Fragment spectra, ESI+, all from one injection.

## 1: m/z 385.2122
strong (>30%): 72.0810 [C4H10N+] 220.1332 [C13H18NO2+] 237.1596 [C13H21N2O2+]
medium (5-30%): 107.0491 [C7H7O+] 121.0648 [C8H9O+] 149.0598 [C9H9O2+] 180.1019 [C10H14NO2+] 221.1365 238.1630 251.1791 [C19H23+] 269.1897 [C19H25O+] 297.1839 [C20H25O2+ (loss of C2H4N2O2)] 315.1953 [C20H27O3+ (loss of C2H2N2O)] 316.1904 [C19H26NO3+ (loss of C3H3NO)] 358.2010 [C21H28NO4+ (loss of HCN)] 385.2125 [precursor]
weak (<5%): 259.1326 [C16H19O3+] 287.1999 [C19H27O2+ (loss of C3H2N2O2)]
-> The ion is C22H29N2O4+. Retention 2.9 min.

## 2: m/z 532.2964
strong (>30%): 86.0965 [C5H12N+] 126.0221 [C2H8NO3S+] 208.0641 [C7H14NO4S+] 335.2365 [C24H31O+]
medium (5-30%): 70.0654 [C4H8N+] 72.0810 [C4H10N+] 95.0865 [C7H11+] 120.0809 [C8H10N+] 159.1191 [C9H19S+] 211.1485 [C16H19+] 317.2256 [C24H29+] 336.2394 353.2476 [C24H33O2+] 354.2508 460.2516 [C26H38NO4S+ (loss of H8O4)] 461.2548 478.2631 [C26H40NO5S+ (loss of 3 H2O)] 479.2654
-> C26H46NO8S+; most likely C26H45NO8S as [M+H]+. No structure assigned. Likely class: Steroids and steroid derivatives. Retention 2.9 min.
Possible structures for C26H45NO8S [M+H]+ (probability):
CC(CCC(=O)NCCS(=O)(=O)O)C1CCC2(O)C3C(O)CC4CC(O)CC(O)C4(C)C3CCC12C 4%
CC(CCC(=O)NCCS(=O)(=O)O)C1CCC2C3C(O)C(O)C4CC(O)CCC4(C)C3CC(O)C12C (in silico) 3%
CC(CCC(=O)NCCS(=O)(=O)O)C1C(O)CC2C3C(O)C(O)C4CC(O)CCC4(C)C3CCC21C (in silico) 3%
other 90%

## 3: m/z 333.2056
strong (>30%): 91.0542 [C7H7+] 95.0855 [C7H11+] 109.1013 [C8H13+] 121.1013 [C9H13+] 211.1483 [C16H19+] 241.1949 [C18H25+ (loss of C2H4O4)] 251.1791 [C19H23+ (loss of CH6O4)] 269.1895 [C19H25O+ (loss of CH2O2 + H2O)] 287.1998 [C19H27O2+ (loss of CH2O2)] 315.1953 [C20H27O3+ (loss of H2O)] 333.2057 [precursor]
medium (5-30%): 81.0700 [C6H9+] 107.0856 [C8H11+] 145.1014 [C11H13+] 147.1169 [C11H15+] 171.1169 [C13H15+] 259.2051 [C18H27O+ (loss of C2H2O3)] 297.1848 [C20H25O2+ (loss of 2 H2O)]
-> The ion is C20H29O4+. Retention 3.0 min.

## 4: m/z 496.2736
strong (>30%): 126.0221 [C2H8NO3S+] 353.2473 [C24H33O2+] 478.2623 [C26H40NO5S+ (loss of H2O)]
medium (5-30%): 95.0854 [C7H11+] 119.0856 [C9H11+] 123.0805 [C8H11O+] 133.1013 [C10H13+] 208.0639 [C7H14NO4S+] 211.1483 [C16H19+] 225.1637 [C17H21+] 229.1585 [C16H21O+] 243.1740 [C17H23O+] 335.2363 [C24H31O+] 336.2396 337.2515 [C24H33O+] 354.2508 462.2675 479.2656
-> C26H42NO6S+; most likely C26H41NO6S as [M+H]+. No structure assigned. Likely class: Steroids and steroid derivatives. Retention 2.9 min.
Possible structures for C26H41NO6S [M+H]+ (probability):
CC(CCC(=O)NCCS(=O)(=O)O)C1CCC2C3CCC4CC(=O)CCC4(C)C3=CC(O)C12C (in silico) 12%
CC(CCC(=O)NCCS(=O)(=O)O)C1CCC2C3CC(O)C4=CC(=O)CCC4(C)C3CCC12C (in silico) 4%
other 84%

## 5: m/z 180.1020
strong (>30%): 180.1020 [precursor]
medium (5-30%): 114.0551 [C5H8NO2+ (loss of C5H6)] 120.0809 [C8H10N+ (loss of C2H4O2)] 121.0892 [C8H11N+•] 136.0759 [C8H10NO+ (loss of C2H4O)] 138.0917 [C8H12NO+ (loss of C2H2O)] 164.0703 [C9H10NO2+ (loss of CH4)] 168.0367
weak (<5%): 69.0706 [C5H9+] 93.0707 [C7H9+ (loss of C3H5NO2)] 111.9694 121.1011 [C9H13+ (loss of CHNO2)] 126.0557 [C6H8NO2+ (loss of C4H6)] 134.0982 136.1123 [C9H14N+ (loss of CO2)] 137.0604 [C8H9O2+ (loss of C2H5N)] 162.0910 [C10H12NO+ (loss of H2O)] 177.0447
-> The ion is C10H14NO2+. Retention 2.8 min.

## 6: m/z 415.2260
strong (>30%): 70.0654 [C4H8N+] 72.0810 [C4H10N+] 86.0965 [C5H12N+] 220.1332 [C13H18NO2+] 237.1595 [C13H21N2O2+] 250.1433 [C14H20NO3+] 267.1699 [C14H23N2O3+] 415.2231 [precursor]
medium (5-30%): 107.0492 [C7H7O+] 127.0866 [C6H11N2O+] 137.0599 [C8H9O2+] 159.0939 170.0600 [C11H8NO+] 185.1651 [C10H21N2O+] 188.0707 [C11H10NO2+] 205.0976 [C11H13N2O2+] 221.1368 251.1472
-> C23H31N2O5+; most likely C23H30N2O5 as [M+H]+. No structure assigned. Retention 2.8 min.
Possible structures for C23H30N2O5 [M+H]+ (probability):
COc1cc(CCC(=O)NCCCCNC(=O)CCc2ccc(O)cc2)ccc1O (in silico) 21%
other 79%

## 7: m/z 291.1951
strong (>30%): 71.0857 [C5H11+] 81.0699 [C6H9+] 91.0542 [C7H7+] 93.0699 [C7H9+] 95.0854 [C7H11+] 105.0699 [C8H9+] 107.0492 [C7H7O+] 107.0855 [C8H11+] 131.0872 149.0961 [C10H13O+] 151.1118 [C10H15O+] 166.0886 175.1117 [C12H15O+] 227.1431 [C16H19O+ (loss of C2H8O2)] 245.1534 [C16H21O2+ (loss of C2H6O)] 273.1888 275.2048 291.1992
-> The ion is C18H27O3+. Retention 3.0 min.

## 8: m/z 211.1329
strong (>30%): 81.0700 [C6H9+] 105.0699 [C8H9+] 119.0857 [C9H11+ (loss of C3H8O3)] 123.1169 [C9H15+ (loss of C3H4O3)] 147.1169 [C11H15+ (loss of CH2O2 + H2O)]
medium (5-30%): 67.0545 [C5H7+] 69.0701 [C5H9+] 79.0543 [C6H7+] 91.0542 [C7H7+] 93.0698 [C7H9+] 97.0648 [C6H9O+] 107.0855 [C8H11+] 121.1013 [C9H13+ (loss of C3H6O3)] 133.1013 [C10H13+ (loss of C2H6O3)] 148.1203 157.1012 [C12H13+ (loss of 3 H2O)] 165.1274 [C11H17O+ (loss of CH2O2)] 175.1118 [C12H15O+ (loss of 2 H2O)]
-> The ion is C12H19O3+. May be an in-source fragment. Retention 2.9 min.

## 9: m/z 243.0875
strong (>30%): 243.0872 [precursor]
medium (5-30%): 172.0868 [C10H10N3+ (loss of C2HNO2)] 216.0766 [C11H10N3O2+ (loss of HCN)]
weak (<5%): 173.0904 174.1027 190.0973 198.0661 [C11H8N3O+ (loss of CH3NO)] 200.0820 [C11H10N3O+ (loss of HNCO)] 201.0855 217.0800 218.0929
-> Neutral formula C12H10N4O2 ([M+H]+); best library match lumichrome, SMILES Cc1cc2nc3[nH]c(=O)[nH]c(=O)c3nc2cc1C. Belongs to Pteridines and derivatives. Retention 2.8 min.

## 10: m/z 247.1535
strong (>30%): 147.1170 [C11H15+] 165.1275 [C11H17O+ (loss of CH6O4)] 229.1433 [C12H21O4+ (loss of H2O)]
medium (5-30%): 81.0700 [C6H9+] 91.0542 [C7H7+] 97.0648 [C6H9O+] 105.0699 [C8H9+] 119.0857 [C9H11+] 121.1013 [C9H13+] 123.1169 [C9H15+] 124.0871 148.1203 157.1012 [C12H13+ (loss of H10O5)] 166.1308 175.1119 [C12H15O+ (loss of H8O4)] 193.1226 [C12H17O2+ (loss of 3 H2O)] 211.1328 [C12H19O3+ (loss of 2 H2O)] 230.1468
-> C12H23O5+; most likely C12H22O5 as [M+H]+. No structure assigned. Retention 2.9 min.
Possible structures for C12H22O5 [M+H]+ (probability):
3-hydroxydodecanedioic acid, O=C(O)CCCCCCCCC(O)CC(=O)O 30%
6-hydroxydodecanedioic acid, O=C(O)CCCCCC(O)CCCCC(=O)O 8%
5-hydroxydodecanedioic acid, O=C(O)CCCCCCC(O)CCCC(=O)O 5%
other 57%

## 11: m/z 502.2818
strong (>30%): 126.0221 [C2H8NO3S+]
medium (5-30%): 70.0654 [C4H8N+] 86.0965 [C5H12N+] 95.0855 [C7H11+] 159.1169 [C12H15+] 161.1325 [C12H17+] 173.1326 [C13H17+] 226.1224 [C15H16NO+] 279.2099 281.2305 [C18H33S+] 305.2264 [C23H29+] 323.2366 [C23H31O+] 324.2403 341.2478 [C23H33O2+] 378.1238 379.1311 448.2518 [C25H38NO4S+ (loss of 3 H2O)] 466.2627 [C25H40NO5S+ (loss of 2 H2O)]
-> C25H44NO7S+; most likely C25H43NO7S as [M+H]+. No structure assigned. Likely class: Steroids and steroid derivatives. Retention 2.9 min.
Possible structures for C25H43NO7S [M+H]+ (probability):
CC(CC(=O)NCCS(=O)(=O)O)C1CCC2C3C(O)C(O)C4CC(O)CCC4(C)C3CCC12C (in silico) 13%
CC(CC(=O)NCCS(=O)(=O)O)C1CCC2C3C(O)CC4CC(O)CCC4(C)C3CC(O)C12C 6%
CC12CCC(O)CC1CC(O)C1C2CCC2(C)C(C(CO)CC(=O)NCCS(=O)(=O)O)CCC12 (in silico) 3%
other 78%

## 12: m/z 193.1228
strong (>30%): 135.0443 [C8H7O2+ (loss of C4H10)] 147.1170 [C11H15+ (loss of CH2O2)] 157.1012 [C12H13+ (loss of 2 H2O)] 175.1119 [C12H15O+ (loss of H2O)] 193.1224 [precursor]
medium (5-30%): 58.0656 67.0546 [C5H7+] 79.0543 [C6H7+] 81.0700 [C6H9+] 91.0541 [C7H7+] 93.0699 [C7H9+] 97.0648 [C6H9O+ (loss of C6H8O)] 105.0699 [C8H9+ (loss of C4H8O2)] 107.0856 [C8H11+ (loss of C4H6O2)] 109.0648 [C7H9O+ (loss of C5H8O)] 119.0858 [C9H11+ (loss of C3H6O2)] 133.1014 [C10H13+ (loss of C2H4O2)] 149.0965 [C10H13O+ (loss of C2H4O)]
-> The ion is C12H17O2+. May be an in-source fragment. Retention 2.9 min.

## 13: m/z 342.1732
strong (>30%): 133.1013 [C10H13+] 147.1170 [C11H15+] 157.1011 [C12H13+] 175.1118 [C12H15O+] 177.1275 [C12H17O+] 189.1638 [C14H21+] 217.1587 [C15H21O+] 219.1379 [C14H19O2+]
medium (5-30%): 95.0855 [C7H11+] 105.0699 [C8H9+] 107.0855 [C8H11+] 109.1011 [C8H13+] 119.0856 [C9H11+] 126.0219 [C2H8NO3S+] 161.0960 [C11H13O+] 189.1279 [C13H17O+] 191.1431 [C13H19O+] 199.1486 [C15H19+]
-> The ion is C17H28NO4S+. Retention 3.0 min.

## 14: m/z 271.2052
strong (>30%): 145.1014 [C11H13+] 159.1169 [C12H15+] 253.1950 [C19H25+ (loss of H2O)] 271.2050 [precursor]
medium (5-30%): 81.0701 [C6H9+] 93.0699 [C7H9+] 95.0855 [C7H11+] 105.0699 [C8H9+] 107.0856 [C8H11+] 131.0858 [C10H11+] 147.1170 [C11H15+] 157.1010 [C12H13+] 171.1169 [C13H15+] 189.1282 [C13H17O+ (loss of C6H10)] 197.1325 [C15H17+ (loss of C4H10O)] 227.1434 [C16H19O+ (loss of C3H8)] 227.1790 [C17H23+ (loss of C2H4O)] 254.1980
-> Level 4: C19H27O+. Retention 2.8 min.

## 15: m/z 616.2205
strong (>30%): 148.0040 393.2398 411.2504 [C24H36NaO4+] 536.2656 [C26H43NNaO7S+ (loss of SO3)]
medium (5-30%): 394.2432 412.2540 500.2440 518.2546 [C26H41NNaO6S+ (loss of H2O4S)] 519.2582 537.2687
weak (<5%): 86.0965 126.0221 149.0080 149.9995 375.2291 482.2303 501.2470 538.2692
-> C26H43NNaO10S2+; most likely C26H43NO10S2 as [M+Na]+. No structure assigned. Likely class: Steroids and steroid derivatives. Retention 3.0 min.
Possible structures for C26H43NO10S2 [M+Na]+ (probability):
CC(CCC(=O)NCCS(=O)(=O)O)C1CCC2C3C(=O)CC4CC(OS(=O)(=O)O)CCC4(C)C3CC(O)C12C (in silico) 7%
CC(CCC(=O)NCCS(=O)(=O)O)C1CCC2C3C(OS(=O)(=O)O)CC4CC(=O)CCC4(C)C3CC(O)C12C (in silico) 4%
other 89%

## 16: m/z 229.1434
strong (>30%): 147.1170 [C11H15+ (loss of CH6O4)] 165.1275 [C11H17O+ (loss of CH2O2 + H2O)] 229.1433 [precursor]
medium (5-30%): 67.0545 [C5H7+] 81.0700 [C6H9+] 91.0542 [C7H7+] 97.0648 [C6H9O+] 105.0700 [C8H9+] 107.0855 [C8H11+] 119.0857 [C9H11+] 121.1013 [C9H13+] 123.1170 [C9H15+] 133.1013 [C10H13+ (loss of C2H8O4)] 148.1203 157.1012 [C12H13+ (loss of H8O4)] 166.1309 175.1119 [C12H15O+ (loss of 3 H2O)] 193.1227 [C12H17O2+ (loss of 2 H2O)]
-> The ion is C12H21O4+. Retention 2.9 min.

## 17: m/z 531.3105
strong (>30%): 126.0220 [C2H8NO3S+] 208.0638 [C7H14NO4S+] 335.2363 460.2517 [C26H38NO4S+ (loss of H9NO3)] 478.2625 [C26H40NO5S+ (loss of 2 H2O + NH3)]
medium (5-30%): 199.1487 [C15H19+] 209.1326 211.1481 [C16H19+] 227.1432 [C16H19O+] 235.1478 253.1581 317.2258 336.2398 353.2466 461.2546 479.2653 496.2733 [C26H42NO6S+ (loss of H2O + NH3)] 514.2809 [C26H44NO7S+ (loss of NH3)]
-> C26H47N2O7S+; most likely C26H43NO7S as [M+NH4]+. No structure assigned. Likely class: Steroids and steroid derivatives. Retention 3.0 min.
Possible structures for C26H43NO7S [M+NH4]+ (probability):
7-oxo-taurodeoxycholate, CC(CCC(=O)NCCS(=O)(=O)O)C1CCC2C3C(=O)CC4CC(O)CCC4(C)C3CC(O)C12C 44%
other 56%

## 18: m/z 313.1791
strong (>30%): 249.1634 [C19H21+ (loss of CH2O2 + H2O)] 313.1789 [precursor]
medium (5-30%): 105.0699 [C8H9+] 119.0856 [C9H11+] 131.0857 [C10H11+] 145.1013 [C11H13+] 157.1011 [C12H13+] 159.1168 [C12H15+] 195.1171 [C15H15+] 207.1170 [C16H15+] 209.1326 [C16H17+] 219.1168 [C17H15+ (loss of C3H10O3)] 234.1400 [C18H18+•] 250.1670 252.1505 [C18H20O+•] 267.1738 [C19H23O+ (loss of CH2O2)] 280.1451 [C19H20O2+•] 295.1685 [C20H23O2+ (loss of H2O)]
-> The ion is C20H25O3+. Retention 2.9 min.

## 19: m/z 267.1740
strong (>30%): 143.0857 [C11H11+] 173.0962 [C12H13O+ (loss of C7H10)] 267.1739 [precursor]
medium (5-30%): 81.0700 [C6H9+] 95.0855 [C7H11+] 133.1013 [C10H13+] 145.1013 [C11H13+] 161.0961 [C11H13O+] 167.0857 [C13H11+] 169.1010 [C13H13+ (loss of C6H10O)] 181.1012 [C14H13+ (loss of C5H10O)] 187.1119 [C13H15O+ (loss of C6H8)] 197.0964 [C14H13O+ (loss of C5H10)] 199.1120 [C14H15O+ (loss of C5H8)] 209.1327 [C16H17+ (loss of C3H6O)] 211.1118 [C15H15O+ (loss of C4H8)] 225.1274 [C16H17O+ (loss of C3H6)] 238.1714 [C18H22+•]
-> The ion is C19H23O+. Retention 2.8 min.

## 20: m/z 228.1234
strong (>30%): 182.1178 [C10H16NO2+ (loss of CH2O2)]
medium (5-30%): 69.0702 [C5H9+] 114.0551 [C5H8NO2+] 126.0551 [C6H8NO2+] 183.1214
weak (<5%): 70.0654 81.0699 84.0444 86.0966 [C5H12N+] 95.0855 96.0807 109.1012 115.0584 116.0707 140.0707 [C7H10NO2+ (loss of C4H8O2)] 147.1173 191.1073 193.1223
-> C11H18NO4+; most likely C11H17NO4 as [M+H]+. No structure assigned. Likely class: Carboxylic acids and derivatives. Retention 2.8 min.
Possible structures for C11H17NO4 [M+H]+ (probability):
2-(2,6-dioxopiperidin-1-yl)-4-methylpentanoic acid, CC(C)CC(C(=O)O)N1C(=O)CCCC1=O 15%
2-(2,6-dioxopiperidin-1-yl)-3-methylpentanoic acid, CCC(C)C(C(=O)O)N1C(=O)CCCC1=O 14%
2-(2,6-dioxopiperidin-1-yl)hexanoic acid, CCCCC(C(=O)O)N1C(=O)CCCC1=O 8%
other 63%

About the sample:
Sample origin: Mus musculus
Instrument: Q-Exactive
Study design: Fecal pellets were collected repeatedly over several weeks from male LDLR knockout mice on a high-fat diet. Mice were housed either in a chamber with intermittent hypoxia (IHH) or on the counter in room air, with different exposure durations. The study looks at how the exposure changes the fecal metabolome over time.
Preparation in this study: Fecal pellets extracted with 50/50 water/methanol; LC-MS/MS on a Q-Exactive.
Time: collection 10
Medium: high-fat diet
Material: feces
Extract: 50/50 water/methanol
Genotype: LDLR knockout
Cage: 2
Dose: 8 weeks
Treatment: intermittent hypoxia (IHH)
Latitude and longitude as deposited: 32.84 N, 117.26 W
Setting: In chamber
Dataset: Mouse Fecal Metabolites
